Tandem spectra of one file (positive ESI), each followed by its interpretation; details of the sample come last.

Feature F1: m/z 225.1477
73.0652,22 [C4H9O+] 99.0443,18 [C5H7O2+] 137.0957,19 [C9H13O+] 149.0229,37 149.0958,17 [C10H13O+] 150.0262,65 151.0275,14 189.1269,17 [C13H17O+] 207.1373,100 [C13H19O2+] 225.1467,10 [C13H21O3+ precursor]
Likely formula C13H20O3 ([M+H]+, ion C13H21O3+). Retention time: 7.9 min.

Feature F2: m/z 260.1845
99.0441,8 137.0955,21 [C9H13O+] 147.1167,6 [C11H15+] 149.0956,9 [C10H13O+] 165.1266,8 [C11H17O+] 189.1274,11 [C13H17O+] 207.1027,7 207.1371,100 [C13H19O2+] 208.1411,6 225.1476,21 [C13H21O3+]
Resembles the [M+NH4]+ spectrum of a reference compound (CC(C)(O)C1CC=C(CCO)C(O)C1, m/z 218.1751); the precursor differs by +C2H2O. So [M+NH4]+ of C13H22O4. The scaffold is a hypothesis. Retention time: 7.9 min.

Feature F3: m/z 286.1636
69.0704,52 [C5H9+] 111.1168,31 [C8H15+] 125.0595,93 [C7H9O2+] 127.0754,37 [C7H11O2+] 209.1165,89 [C12H17O3+] 233.1169,27 [C14H17O3+] 240.2310,95 241.2348,25 251.1266,100 [C14H19O4+] 269.1367,60 [C14H21O5+]
Likely formula C14H20O5 ([M+NH4]+, ion C14H24NO5+). Retention time: 8.0 min.

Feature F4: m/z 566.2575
81.0340,8 [C5H5O+] 85.0288,11 [C4H5O2+] 105.0335,100 [C7H5O+] 109.0284,11 [C6H5O2+] 123.0438,20 [C7H7O2+] 127.0388,9 [C6H7O3+] 217.1225,7 [C14H17O2+] 247.1320,18 [C15H19O3+] 249.0751,19 [C13H13O5+] 267.0856,18 [C13H15O6+]
Likely formula C28H36O11 ([M+NH4]+, ion C28H40NO11+). Retention time: 8.0 min.

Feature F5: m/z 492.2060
71.0497,16 [C4H7O+] 85.0287,3 85.0650,7 [C5H9O+] 97.0289,3 113.0597,12 [C6H9O2+] 127.0751,47 [C7H11O2+] 131.0699,6 [C6H11O3+] 145.0854,100 [C7H13O3+] 146.0887,6
Likely formula C21H30O12 ([M+NH4]+, ion C21H34NO12+). Retention time: 7.8 min.

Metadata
Listed for the study as a whole: Bacteria, Fungi
Instrument: Q Exactive Plus
Setting: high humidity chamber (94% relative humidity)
Material: building material coupon swab
Title: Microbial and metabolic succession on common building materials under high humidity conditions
